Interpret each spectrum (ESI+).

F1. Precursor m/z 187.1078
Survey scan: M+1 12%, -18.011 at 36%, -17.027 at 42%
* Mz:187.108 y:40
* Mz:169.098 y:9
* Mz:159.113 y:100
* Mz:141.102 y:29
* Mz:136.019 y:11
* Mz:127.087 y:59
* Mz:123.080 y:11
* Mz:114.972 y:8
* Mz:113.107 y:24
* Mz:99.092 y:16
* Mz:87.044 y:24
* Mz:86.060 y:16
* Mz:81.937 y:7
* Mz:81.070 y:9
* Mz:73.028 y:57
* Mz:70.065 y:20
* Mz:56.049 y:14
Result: Likely formula C8H14N2O3 ([M+H]+, ion C8H15N2O3+). Observed at 356 s. Energy setting: 35.
Peaks:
187.108 C8H15N2O3+ (precursor)
169.098 C8H13N2O2+
159.113 C7H15N2O2+
141.102 C7H13N2O+
127.087 C6H11N2O+
113.107 C6H13N2+
99.092 C5H11N2+
87.044 C4H7O2+
86.060 C4H8NO+
81.070 C6H9+
73.028 C3H5O2+
70.065 C4H8N+
56.049 C3H6N+

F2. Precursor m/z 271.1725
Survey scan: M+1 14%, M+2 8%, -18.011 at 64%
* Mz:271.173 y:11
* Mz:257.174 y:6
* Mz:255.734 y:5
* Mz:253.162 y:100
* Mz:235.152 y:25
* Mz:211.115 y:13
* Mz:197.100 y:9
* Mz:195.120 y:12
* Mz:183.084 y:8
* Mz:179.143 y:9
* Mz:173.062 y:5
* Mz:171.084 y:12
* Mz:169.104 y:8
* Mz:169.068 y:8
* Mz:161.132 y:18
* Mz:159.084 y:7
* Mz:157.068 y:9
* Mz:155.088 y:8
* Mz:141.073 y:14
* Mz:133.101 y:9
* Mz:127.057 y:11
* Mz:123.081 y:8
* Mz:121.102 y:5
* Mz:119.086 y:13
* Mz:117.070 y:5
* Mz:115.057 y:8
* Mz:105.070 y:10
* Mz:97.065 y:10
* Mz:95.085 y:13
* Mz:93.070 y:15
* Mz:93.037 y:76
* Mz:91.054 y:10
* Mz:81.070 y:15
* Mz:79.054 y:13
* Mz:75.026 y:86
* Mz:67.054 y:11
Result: Level 4: C15H27O2S+. Observed at 374 s. Energy setting: 35.
Peaks:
271.173 C15H27O2S+ (precursor)
253.162 C15H25OS+
235.152 C15H23S+
211.115 C12H19OS+
197.100 C11H17OS+
195.120 C12H19S+
183.084 C10H15OS+
179.143 C12H19O+
173.062 C8H13O2S+
171.084 C9H15OS+
169.104 C10H17S+
169.068 C9H13OS+
161.132 C12H17+
159.084 C8H15OS+
157.068 C8H13OS+
155.088 C9H15S+
141.073 C8H13S+
133.101 C10H13+
127.057 C7H11S+
123.081 C8H11O+
121.102 C9H13+
119.086 C9H11+
117.070 C9H9+
115.057 C6H11S+
105.070 C8H9+
97.065 C6H9O+
95.085 C7H11+
93.070 C7H9+
93.037 C3H9OS+
91.054 C7H7+
81.070 C6H9+
79.054 C6H7+
75.026 C3H7S+
67.054 C5H7+

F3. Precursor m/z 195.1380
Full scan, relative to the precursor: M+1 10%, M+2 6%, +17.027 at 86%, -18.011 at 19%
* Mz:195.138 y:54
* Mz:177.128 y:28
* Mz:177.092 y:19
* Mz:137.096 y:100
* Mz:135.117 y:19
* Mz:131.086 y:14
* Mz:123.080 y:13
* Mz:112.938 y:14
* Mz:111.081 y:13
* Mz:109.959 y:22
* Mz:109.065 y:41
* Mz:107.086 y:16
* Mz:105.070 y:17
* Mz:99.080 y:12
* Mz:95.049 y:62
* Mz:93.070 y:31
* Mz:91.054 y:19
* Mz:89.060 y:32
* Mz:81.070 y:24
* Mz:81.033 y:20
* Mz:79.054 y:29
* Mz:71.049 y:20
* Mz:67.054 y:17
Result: Likely formula C12H18O2 ([M+H]+, ion C12H19O2+). Observed at 389 s. Energy setting: 35.
Peaks:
195.138 C12H19O2+ (precursor)
177.128 C12H17O+
137.096 C9H13O+
135.117 C10H15+
131.086 C10H11+
123.080 C8H11O+
111.081 C7H11O+
109.065 C7H9O+
107.086 C8H11+
105.070 C8H9+
99.080 C6H11O+
95.049 C6H7O+
93.070 C7H9+
91.054 C7H7+
81.070 C6H9+
81.033 C5H5O+
79.054 C6H7+
71.049 C4H7O+
67.054 C5H7+

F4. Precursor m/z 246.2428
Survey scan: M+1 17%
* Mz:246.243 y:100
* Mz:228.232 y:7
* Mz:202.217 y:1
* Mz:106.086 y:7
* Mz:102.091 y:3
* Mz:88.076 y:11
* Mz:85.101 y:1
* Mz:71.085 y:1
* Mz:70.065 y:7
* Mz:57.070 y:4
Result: Composition C14H32NO2+; not identified further. Observed at 396 s. Energy setting: 35.
Peaks:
246.243 C14H32NO2+ (precursor)
228.232 C14H30NO+
202.217 C12H28NO+
85.101 C6H13+
71.085 C5H11+
57.070 C4H9+

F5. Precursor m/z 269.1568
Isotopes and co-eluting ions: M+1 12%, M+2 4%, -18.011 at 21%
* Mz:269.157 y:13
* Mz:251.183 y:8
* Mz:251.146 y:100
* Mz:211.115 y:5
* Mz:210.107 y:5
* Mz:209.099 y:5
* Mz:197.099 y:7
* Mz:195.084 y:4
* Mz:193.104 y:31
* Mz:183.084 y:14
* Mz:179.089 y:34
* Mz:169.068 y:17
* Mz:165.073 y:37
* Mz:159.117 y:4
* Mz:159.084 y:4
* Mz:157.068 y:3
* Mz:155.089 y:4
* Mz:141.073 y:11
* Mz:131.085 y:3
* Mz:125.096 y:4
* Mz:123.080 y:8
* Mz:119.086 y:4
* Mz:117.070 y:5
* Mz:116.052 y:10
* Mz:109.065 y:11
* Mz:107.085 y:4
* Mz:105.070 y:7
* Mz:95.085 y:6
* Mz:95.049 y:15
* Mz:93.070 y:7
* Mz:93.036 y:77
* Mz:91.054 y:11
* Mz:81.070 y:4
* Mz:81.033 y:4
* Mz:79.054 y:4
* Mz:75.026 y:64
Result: Level 4: C15H25O2S+. Observed at 401 s. Energy setting: 35.
Peaks:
269.157 C15H25O2S+ (precursor)
251.146 C15H23OS+
211.115 C12H19OS+
209.099 C12H17OS+
197.099 C11H17OS+
195.084 C11H15OS+
193.104 C12H17S+
183.084 C10H15OS+
179.089 C11H15S+
169.068 C9H13OS+
165.073 C10H13S+
159.117 C12H15+
141.073 C8H13S+
125.096 C8H13O+
123.080 C8H11O+
117.070 C9H9+
109.065 C7H9O+
107.085 C8H11+
105.070 C8H9+
95.085 C7H11+
95.049 C6H7O+
93.070 C7H9+
93.036 C3H9OS+
91.054 C7H7+
81.070 C6H9+
81.033 C5H5O+
75.026 C3H7S+

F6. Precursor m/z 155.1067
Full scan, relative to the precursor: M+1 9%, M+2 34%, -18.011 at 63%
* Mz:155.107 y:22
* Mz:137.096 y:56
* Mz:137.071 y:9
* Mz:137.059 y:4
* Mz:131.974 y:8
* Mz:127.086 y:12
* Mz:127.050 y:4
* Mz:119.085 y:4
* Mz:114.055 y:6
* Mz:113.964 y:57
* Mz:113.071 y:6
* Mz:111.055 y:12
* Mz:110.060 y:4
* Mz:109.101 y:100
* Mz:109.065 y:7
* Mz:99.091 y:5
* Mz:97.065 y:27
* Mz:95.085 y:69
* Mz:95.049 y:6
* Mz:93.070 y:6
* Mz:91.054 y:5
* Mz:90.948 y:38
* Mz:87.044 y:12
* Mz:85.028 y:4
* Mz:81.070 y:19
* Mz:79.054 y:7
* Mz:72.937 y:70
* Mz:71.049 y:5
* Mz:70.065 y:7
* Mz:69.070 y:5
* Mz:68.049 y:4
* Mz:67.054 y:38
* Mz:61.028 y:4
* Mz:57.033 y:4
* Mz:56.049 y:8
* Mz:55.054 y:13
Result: Likely formula C9H14O2 ([M+H]+, ion C9H15O2+). Observed at 406 s. Energy setting: 35.
Peaks:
155.107 C9H15O2+ (precursor)
137.096 C9H13O+
109.101 C8H13+
109.065 C7H9O+
97.065 C6H9O+
95.085 C7H11+
95.049 C6H7O+
93.070 C7H9+
91.054 C7H7+
87.044 C4H7O2+
81.070 C6H9+
79.054 C6H7+
71.049 C4H7O+
69.070 C5H9+
67.054 C5H7+
61.028 C2H5O2+
55.054 C4H7+

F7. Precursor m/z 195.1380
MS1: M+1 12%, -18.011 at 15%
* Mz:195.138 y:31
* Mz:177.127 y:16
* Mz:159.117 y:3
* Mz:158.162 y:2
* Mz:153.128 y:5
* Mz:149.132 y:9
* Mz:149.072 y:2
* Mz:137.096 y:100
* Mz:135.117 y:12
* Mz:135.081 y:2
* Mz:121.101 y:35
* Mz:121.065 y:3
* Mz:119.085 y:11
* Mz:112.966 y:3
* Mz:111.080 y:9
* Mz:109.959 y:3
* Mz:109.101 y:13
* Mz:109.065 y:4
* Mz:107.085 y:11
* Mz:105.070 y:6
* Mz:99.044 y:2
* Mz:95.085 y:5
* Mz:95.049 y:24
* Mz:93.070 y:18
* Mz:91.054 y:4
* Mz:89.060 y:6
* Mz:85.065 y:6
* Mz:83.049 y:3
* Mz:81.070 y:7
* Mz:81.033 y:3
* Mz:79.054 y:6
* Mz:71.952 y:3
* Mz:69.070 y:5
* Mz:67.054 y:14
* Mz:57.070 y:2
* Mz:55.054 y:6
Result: Composition C12H19O2+; not identified further. Observed at 414 s. Energy setting: 35.
Peaks:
195.138 C12H19O2+ (precursor)
177.127 C12H17O+
153.128 C10H17O+
149.132 C11H17+
137.096 C9H13O+
135.117 C10H15+
121.101 C9H13+
119.085 C9H11+
111.080 C7H11O+
109.101 C8H13+
107.085 C8H11+
105.070 C8H9+
95.085 C7H11+
95.049 C6H7O+
93.070 C7H9+
91.054 C7H7+
85.065 C5H9O+
81.070 C6H9+
79.054 C6H7+
69.070 C5H9+
67.054 C5H7+
55.054 C4H7+

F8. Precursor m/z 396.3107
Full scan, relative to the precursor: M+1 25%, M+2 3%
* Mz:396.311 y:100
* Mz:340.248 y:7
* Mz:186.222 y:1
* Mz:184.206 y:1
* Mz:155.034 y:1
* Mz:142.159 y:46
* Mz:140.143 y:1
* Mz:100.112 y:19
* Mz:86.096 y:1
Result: Tentative composition C23H42NO4+. Observed at 415 s. Energy setting: 35.
Peaks:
396.311 C23H42NO4+ (precursor)
340.248 C19H34NO4+
142.159 C9H20N+
100.112 C6H14N+

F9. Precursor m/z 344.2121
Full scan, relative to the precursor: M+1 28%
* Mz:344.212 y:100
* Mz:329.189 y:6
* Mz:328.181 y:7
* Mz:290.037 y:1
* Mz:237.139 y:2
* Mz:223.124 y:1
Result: Composition C23H26N3+; not identified further. Observed at 418 s. Energy setting: 35.
Peaks:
344.212 C23H26N3+ (precursor)
329.189 C22H23N3+•
328.181 C22H22N3+
237.139 C16H17N2+
223.124 C15H15N2+

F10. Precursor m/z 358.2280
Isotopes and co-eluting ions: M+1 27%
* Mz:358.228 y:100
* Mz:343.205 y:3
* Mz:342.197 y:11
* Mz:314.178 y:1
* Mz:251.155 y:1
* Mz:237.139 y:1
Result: Composition C24H28N3+; not identified further. Likely class: Benzene and substituted derivatives. Observed at 432 s. Energy setting: 35.
Peaks:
358.228 C24H28N3+ (precursor)
343.205 C23H25N3+•
342.197 C23H24N3+
251.155 C17H19N2+
237.139 C16H17N2+

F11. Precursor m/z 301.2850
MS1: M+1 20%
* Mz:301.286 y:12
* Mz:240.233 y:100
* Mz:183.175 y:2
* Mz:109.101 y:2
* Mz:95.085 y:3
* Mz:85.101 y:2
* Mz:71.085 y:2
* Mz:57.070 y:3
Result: Likely formula C17H36N2O2 ([M+H]+, ion C17H37N2O2+). Observed at 433 s. Energy setting: 35.
Peaks:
301.286 C17H37N2O2+ (precursor)
240.233 C15H30NO+
Chance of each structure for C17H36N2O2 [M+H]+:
lauramidopropyl dimethylamine oxide, CCCCCCCCCCCC(=O)NCCC[N+](C)(C)[O-] 54%
none of these 46%

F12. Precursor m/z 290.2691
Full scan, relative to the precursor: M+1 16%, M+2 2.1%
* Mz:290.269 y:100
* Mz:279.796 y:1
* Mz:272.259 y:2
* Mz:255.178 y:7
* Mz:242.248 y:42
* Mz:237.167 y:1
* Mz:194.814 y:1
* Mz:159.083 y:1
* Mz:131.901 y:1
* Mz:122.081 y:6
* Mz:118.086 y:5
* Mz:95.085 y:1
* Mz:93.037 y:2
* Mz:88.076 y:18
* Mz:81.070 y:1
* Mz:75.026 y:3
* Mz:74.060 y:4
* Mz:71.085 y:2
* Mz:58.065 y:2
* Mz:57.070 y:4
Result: Composition C16H36NO3+; not identified further. Likely class: Organonitrogen compounds. Observed at 435 s. Energy setting: 35.
Peaks:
290.269 C16H36NO3+ (precursor)
272.259 C16H34NO2+
242.248 C15H32NO+
122.081 C4H12NO3+
118.086 C5H12NO2+
88.076 C4H10NO+
74.060 C3H8NO+
71.085 C5H11+
58.065 C3H8N+
57.070 C4H9+

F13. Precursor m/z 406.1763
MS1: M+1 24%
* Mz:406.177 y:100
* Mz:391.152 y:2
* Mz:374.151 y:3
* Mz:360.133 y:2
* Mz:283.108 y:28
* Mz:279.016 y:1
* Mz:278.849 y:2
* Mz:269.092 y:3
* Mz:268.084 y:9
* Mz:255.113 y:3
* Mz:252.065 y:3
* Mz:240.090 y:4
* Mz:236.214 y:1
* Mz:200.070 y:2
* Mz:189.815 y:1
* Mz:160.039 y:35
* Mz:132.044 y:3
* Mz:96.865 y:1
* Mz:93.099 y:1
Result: Likely formula C23H23N3O4 ([M+H]+, ion C23H24N3O4+). Observed at 439 s. Energy setting: 35.
Peaks:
406.177 C23H24N3O4+ (precursor)
374.151 C22H20N3O3+
360.133 C21H18N3O3+
283.108 C16H15N2O3+
269.092 C15H13N2O3+
268.084 C15H12N2O3+•
255.113 C15H15N2O2+
252.065 C15H10NO3+
240.090 C14H12N2O2+•
200.070 C12H10NO2+
160.039 C9H6NO2+
132.044 C8H6NO+

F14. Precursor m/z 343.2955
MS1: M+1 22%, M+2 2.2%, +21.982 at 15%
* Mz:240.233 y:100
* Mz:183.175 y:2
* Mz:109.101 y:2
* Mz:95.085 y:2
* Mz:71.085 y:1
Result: Composition C19H39N2O3+; not identified further. Observed at 450 s. Energy setting: 35.
Peaks:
240.233 C15H30NO+

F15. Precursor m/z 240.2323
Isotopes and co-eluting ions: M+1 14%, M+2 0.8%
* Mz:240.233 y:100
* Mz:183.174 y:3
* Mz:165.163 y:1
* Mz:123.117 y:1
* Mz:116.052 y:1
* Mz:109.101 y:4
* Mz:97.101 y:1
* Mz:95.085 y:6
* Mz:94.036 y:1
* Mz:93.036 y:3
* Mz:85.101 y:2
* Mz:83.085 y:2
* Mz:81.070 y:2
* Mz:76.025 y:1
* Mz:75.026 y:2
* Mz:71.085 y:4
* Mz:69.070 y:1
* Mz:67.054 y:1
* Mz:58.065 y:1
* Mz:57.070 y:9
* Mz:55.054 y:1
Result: Composition C15H30NO+; not identified further. May be an in-source fragment. Observed at 450 s. Energy setting: 35.
Peaks:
240.233 C15H30NO+ (precursor)
183.174 C12H23O+
165.163 C12H21+
123.117 C9H15+
109.101 C8H13+
97.101 C7H13+
95.085 C7H11+
85.101 C6H13+
83.085 C6H11+
81.070 C6H9+
71.085 C5H11+
69.070 C5H9+
67.054 C5H7+
58.065 C3H8N+
57.070 C4H9+
55.054 C4H7+

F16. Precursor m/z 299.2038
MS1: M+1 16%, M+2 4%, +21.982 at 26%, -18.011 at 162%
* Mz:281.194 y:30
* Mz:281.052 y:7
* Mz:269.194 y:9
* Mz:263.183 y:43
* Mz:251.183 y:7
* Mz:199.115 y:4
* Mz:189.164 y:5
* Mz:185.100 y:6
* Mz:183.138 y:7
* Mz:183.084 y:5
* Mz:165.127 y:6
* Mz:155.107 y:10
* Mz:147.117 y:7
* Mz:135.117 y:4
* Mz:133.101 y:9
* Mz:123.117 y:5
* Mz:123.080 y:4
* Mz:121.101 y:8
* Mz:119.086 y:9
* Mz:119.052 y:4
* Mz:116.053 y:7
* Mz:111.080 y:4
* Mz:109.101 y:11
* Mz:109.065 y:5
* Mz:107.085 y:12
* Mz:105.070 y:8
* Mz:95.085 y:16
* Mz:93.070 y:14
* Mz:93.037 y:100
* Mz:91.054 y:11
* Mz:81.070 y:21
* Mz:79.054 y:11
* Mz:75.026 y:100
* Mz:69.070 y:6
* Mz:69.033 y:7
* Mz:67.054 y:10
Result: Tentative composition C17H31O2S+. Observed at 451 s. Energy setting: 35.
Peaks:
281.194 C17H29OS+
269.194 C16H29OS+
263.183 C17H27S+
251.183 C16H27S+
199.115 C11H19OS+
189.164 C14H21+
185.100 C10H17OS+
183.138 C11H19O2+
183.084 C10H15OS+
165.127 C11H17O+
155.107 C9H15O2+
147.117 C11H15+
133.101 C10H13+
123.117 C9H15+
121.101 C9H13+
119.086 C9H11+
119.052 C5H11OS+
109.101 C8H13+
109.065 C7H9O+
107.085 C8H11+
105.070 C8H9+
95.085 C7H11+
93.070 C7H9+
93.037 C3H9OS+
91.054 C7H7+
81.070 C6H9+
79.054 C6H7+
75.026 C3H7S+
69.070 C5H9+
69.033 C4H5O+
67.054 C5H7+

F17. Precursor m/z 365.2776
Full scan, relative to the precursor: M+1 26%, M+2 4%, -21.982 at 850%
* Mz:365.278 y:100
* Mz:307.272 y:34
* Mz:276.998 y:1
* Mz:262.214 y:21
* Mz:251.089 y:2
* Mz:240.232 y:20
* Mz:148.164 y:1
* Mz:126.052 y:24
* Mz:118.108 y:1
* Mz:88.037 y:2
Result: Lauramidopropyl betaine, CCCCCCCCCCCC(=O)NCCC[N+](C)(C)CC(=O)[O-] or a close isomer (C19H38N2O3, [M+Na]+). Likely class: Carboxylic acids and derivatives. Observed at 451 s. Energy setting: 35.
Peaks:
365.278 C19H38N2NaO3+ (precursor)
307.272 C17H36N2NaO+
262.214 C15H29NNaO+
240.232 C15H30NO+
126.052 C4H9NNaO2+
Chance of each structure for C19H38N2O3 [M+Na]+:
Lauramidopropyl betaine, CCCCCCCCCCCC(=O)NCCC[N+](C)(C)CC(=O)[O-] 94%
none of these 6%

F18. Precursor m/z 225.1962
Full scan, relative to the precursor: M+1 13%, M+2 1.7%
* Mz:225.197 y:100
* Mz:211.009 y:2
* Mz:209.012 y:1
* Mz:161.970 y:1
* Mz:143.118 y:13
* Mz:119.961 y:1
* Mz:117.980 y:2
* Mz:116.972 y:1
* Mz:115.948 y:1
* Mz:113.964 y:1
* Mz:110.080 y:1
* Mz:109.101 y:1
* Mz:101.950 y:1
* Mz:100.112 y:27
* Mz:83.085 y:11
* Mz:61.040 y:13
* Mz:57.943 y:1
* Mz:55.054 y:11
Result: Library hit: Dicyclohexylurea; C13H24N2O; [M+H]+; O=C(NC1CCCCC1)NC1CCCCC1. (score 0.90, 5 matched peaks). Observed at 453 s. Energy setting: 35.
Peaks:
225.197 C13H25N2O+ (precursor)
143.118 C7H15N2O+ from *NC(=O)NC1CCCCC1
100.112 C6H14N+ from *NC1CCCCC1
83.085 C6H11+ from *C1CCCCC1
55.054 C4H7+

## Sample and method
Species: Homo sapiens
Instrument: Thermo Orbitrap Fusion Lumos Tribrid
Study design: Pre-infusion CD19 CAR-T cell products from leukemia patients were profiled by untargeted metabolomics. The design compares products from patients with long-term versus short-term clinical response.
Clinical group: leukemia
Method: reversed-phase positive mode
Material: pre-infusion CD19 CAR-T cells
This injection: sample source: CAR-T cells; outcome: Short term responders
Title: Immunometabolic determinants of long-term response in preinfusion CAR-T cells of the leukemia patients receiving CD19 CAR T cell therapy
